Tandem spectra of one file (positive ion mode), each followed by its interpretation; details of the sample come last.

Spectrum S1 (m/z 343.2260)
343.2259 877 C22H31O3+ precursor
325.2152 151 C22H29O2+ (loss of H2O)
323.6771 215
311.1997 204 C21H27O2+ (loss of CH4O)
293.1894 232 C21H25O+ (loss of CH6O2)
283.2048 129 C20H27O+ (loss of C2H4O2)
265.1946 69 C20H25+ (loss of C2H6O3)
261.1478 68 C16H21O3+ (loss of C6H10)
235.1319 106 C14H19O3+ (loss of C8H12)
203.1063 66 C13H15O2+ (loss of C9H16O)
201.1633 131 C15H21+ (loss of C7H10O3)
199.1479 98 C15H19+ (loss of C7H12O3)
189.1634 799 C14H21+ (loss of C8H10O3)
188.1545 73
187.1478 418 C14H19+ (loss of C8H12O3)
161.1319 76 C12H17+ (loss of C10H14O3)
159.1165 105 C12H15+ (loss of C10H16O3)
157.1007 104 C12H13+ (loss of C10H18O3)
155.0699 473 C8H11O3+ (loss of C14H20)
147.1165 303 C11H15+ (loss of C11H16O3)
145.1009 375 C11H13+ (loss of C11H18O3)
141.0542 69 C7H9O3+
133.1010 216 C10H13+
125.0594 185 C7H9O2+
123.0438 750 C7H7O2+
121.1009 71 C9H13+
119.0853 270 C9H11+
109.1010 999 C8H13+
107.0854 122 C8H11+
105.0697 160 C8H9+
95.0854 113 C7H11+
95.0489 838 C6H7O+
81.0697 123 C6H9+
81.0334 107 C5H5O+
69.0699 81 C5H9+
67.0542 214 C5H7+
Identity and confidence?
Composition C22H31O3+; not identified further. (p = 1.00). Elutes at 349 s.

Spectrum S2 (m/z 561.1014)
561.1009 999 C29H21O12+ precursor
544.0955 86
543.0908 597 C29H19O11+ (loss of H2O)
525.0805 256 C29H17O10+ (loss of 2 H2O)
515.0964 238 C28H19O10+ (loss of CH2O2)
507.0694 64 C29H15O9+ (loss of 3 H2O)
499.1020 252 C28H19O9+ (loss of CH2O3)
498.0890 78
497.0854 530 C28H17O9+ (loss of CH2O2 + H2O)
487.1031 63 C27H19O9+ (loss of C2H2O3)
482.0648 62
481.0910 368 C28H17O8+ (loss of CH4O4)
479.0754 82 C28H15O8+ (loss of CH6O4)
475.1018 61 C26H19O9+ (loss of C3H2O3)
471.1075 86 C27H19O8+ (loss of C2H2O4)
469.0907 135 C27H17O8+ (loss of C2H4O4)
457.0925 61 C26H17O8+ (loss of C3H4O4)
453.0959 84 C27H17O7+ (loss of C2H4O5)
451.0818 76 C27H15O7+ (loss of C2H6O5)
354.1453 208
353.1381 101
325.0339 115 C17H9O7+
324.1790 117
323.6772 321
287.0550 67 C15H11O6+
285.0388 152 C15H9O6+
275.0555 65 C14H11O6+
273.0388 254 C14H9O6+
271.0594 99 C15H11O5+
245.0440 196 C13H9O5+
217.0494 71 C12H9O4+
203.0340 73 C11H7O4+
193.0493 68 C10H9O4+
191.0697 98 C11H11O3+
190.0623 80 C11H10O3+•
184.0731 105
What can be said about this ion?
Likely formula C29H20O12 ([M+H]+, ion C29H21O12+). (p = 0.98). Elutes at 349 s.
Chance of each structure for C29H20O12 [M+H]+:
  Alternarlactone B, COc1cc(O)c2c(c1)C1=CC(=O)C3(O)Oc4c(O)cc5oc(=O)c6c(O)cc(OC)cc6c5c4C3C1(C)OC2=O, p=0.06
  Verrulactone E, COc1cc(O)c2c(c1)C1=CC(=O)C3(O)c4c(OC)cc(O)c5c(=O)oc6cc(O)c(O)c(c6c45)C3C1(C)OC2=O, p=0.04
  other, p=0.90

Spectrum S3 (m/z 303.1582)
303.1581 999 C18H23O4+ precursor
286.1431 51
285.1480 18 C18H21O3+ (loss of H2O)
260.1277 33
259.1695 26 C17H23O2+ (loss of CO2)
258.1483 69
257.1526 19 C17H21O2+ (loss of CH2O2)
249.1078 29
248.1037 261 C14H16O4+•
247.0956 32 C14H15O4+ (loss of C4H8)
235.0945 18
234.0879 30 C13H14O4+•
231.0648 18 C13H11O4+ (loss of C5H12)
225.1269 29 C16H17O+ (loss of C2H6O3)
207.0648 26 C11H11O4+ (loss of C7H12)
181.0491 213 C9H9O4+ (loss of C9H14)
163.1114 102 C11H15O+ (loss of C7H8O3)
159.1162 20 C12H15+ (loss of C6H8O4)
159.0437 96 C10H7O2+ (loss of C8H16O2)
155.0334 41 C7H7O4+ (loss of C11H16)
153.0542 26 C8H9O3+ (loss of C10H14O)
153.0178 29 C7H5O4+ (loss of C11H18)
149.0959 20 C10H13O+ (loss of C8H10O3)
144.0566 33 C10H8O+•
135.1164 32 C10H15+ (loss of C8H8O4)
133.1009 40 C10H13+ (loss of C8H10O4)
131.0489 19 C9H7O+ (loss of C9H16O3)
113.0594 213 C6H9O2+ (loss of C12H14O2)
109.1010 30 C8H13+ (loss of C10H10O4)
107.0853 25 C8H11+ (loss of C10H12O4)
105.0695 18 C8H9+ (loss of C10H14O4)
95.0852 19 C7H11+
93.0696 35 C7H9+
81.0697 75 C6H9+
79.0540 20 C6H7+
67.0542 27 C5H7+
Annotation?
Likely formula C18H22O4 ([M+H]+, ion C18H23O4+). (p = 0.85). Elutes at 350 s.
Chance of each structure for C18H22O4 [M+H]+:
  Solanapyrone A, COc1cc(C2C(C)C=CC3CCCCC32)oc(=O)c1C=O, p=0.15
  prosolanapyrone III, CC=CC=CCCCCC=Cc1cc(OC)c(C=O)c(=O)o1, p=0.10
  C=C1CCC(=C(C)C)CC1CC1=C(O)C(=O)C(OC)=CC1=O, p=0.04
  other, p=0.71

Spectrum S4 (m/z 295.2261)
295.2274 427 C18H31O3+ precursor
278.2191 103
277.2157 999 C18H29O2+ (loss of H2O)
259.2050 146 C18H27O+ (loss of 2 H2O)
249.2209 105 C17H29O+ (loss of CH2O2)
189.1119 222
179.1427 110 C12H19O+ (loss of C6H12O2)
165.1270 148 C11H17O+ (loss of C7H14O2)
161.1322 165 C12H17+ (loss of C6H14O3)
151.1115 239 C10H15O+ (loss of C8H16O2)
149.1322 184 C11H17+ (loss of C7H14O3)
147.1165 203 C11H15+ (loss of C7H16O3)
139.1115 104 C9H15O+ (loss of C9H16O2)
137.0959 113 C9H13O+ (loss of C9H18O2)
135.1166 259 C10H15+ (loss of C8H16O3)
133.1010 221 C10H13+ (loss of C8H18O3)
125.0959 347 C8H13O+ (loss of C10H18O2)
123.1166 116 C9H15+ (loss of C9H16O3)
121.1009 271 C9H13+ (loss of C9H18O3)
119.0854 166 C9H11+ (loss of C9H20O3)
111.0802 281 C7H11O+ (loss of C11H20O2)
109.1010 331 C8H13+ (loss of C10H18O3)
107.0854 335 C8H11+ (loss of C10H20O3)
105.0696 164 C8H9+ (loss of C10H22O3)
99.0803 235 C6H11O+ (loss of C12H20O2)
97.1010 339 C7H13+ (loss of C11H18O3)
95.0854 372 C7H11+
93.0697 390 C7H9+
91.0540 138 C7H7+
83.0854 354 C6H11+
81.0697 526 C6H9+
79.0541 221 C6H7+
71.0855 263 C5H11+
69.0699 226 C5H9+
67.0542 516 C5H7+
55.0545 228 C4H7+
Identity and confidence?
Composition C18H31O3+; not identified further. (p = 1.00). Elutes at 351 s.

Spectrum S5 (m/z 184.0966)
184.0959 999 C9H14NO3+ precursor
167.1062 55
167.0699 233 C9H11O3+ (loss of NH3)
166.0851 92 C9H12NO2+ (loss of H2O)
165.0907 74
157.0857 48 C8H13O3+ (loss of HCN)
149.0958 20
142.0860 39 C7H12NO2+ (loss of C2H2O)
142.0582 19
142.0494 34 C6H8NO3+ (loss of C3H6)
141.0543 145 C7H9O3+ (loss of C2H5N)
140.0785 18
139.0751 398 C8H11O2+ (loss of CH3NO)
125.0595 296 C7H9O2+ (loss of C2H5NO)
124.0755 24 C7H10NO+ (loss of C2H4O2)
123.1165 27
123.0802 26 C8H11O+ (loss of CH3NO2)
123.0437 88 C7H7O2+ (loss of C2H7NO)
121.1009 79
121.0645 38 C8H9O+ (loss of CH5NO2)
119.0853 19
111.0802 25 C7H11O+ (loss of C2H3NO2)
111.0439 63 C6H7O2+ (loss of C3H7NO)
109.1011 17 C8H13+ (loss of CHNO3)
97.0646 46 C6H9O+ (loss of C3H5NO2)
95.0853 25 C7H11+ (loss of C2H3NO3)
95.0490 21 C6H7O+ (loss of C3H7NO2)
93.0698 41 C7H9+ (loss of C2H5NO3)
83.0489 30 C5H7O+ (loss of C4H7NO2)
81.0698 89 C6H9+ (loss of C3H5NO3)
79.0541 21 C6H7+ (loss of C3H7NO3)
72.0807 23 C4H10N+ (loss of C5H4O3)
67.0542 40 C5H7+ (loss of C4H7NO3)
55.0544 24 C4H7+ (loss of C5H7NO3)
What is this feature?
Composition C9H14NO3+; not identified further. (p = 1.00). Elutes at 352 s.

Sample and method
MS platform: Q Exactive
Study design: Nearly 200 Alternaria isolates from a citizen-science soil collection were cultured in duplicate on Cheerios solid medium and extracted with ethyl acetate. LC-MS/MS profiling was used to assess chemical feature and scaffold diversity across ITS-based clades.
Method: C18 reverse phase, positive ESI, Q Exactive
Run type: pooled QC
Project: Chemical and Genetic Fungal Diversity
Accession: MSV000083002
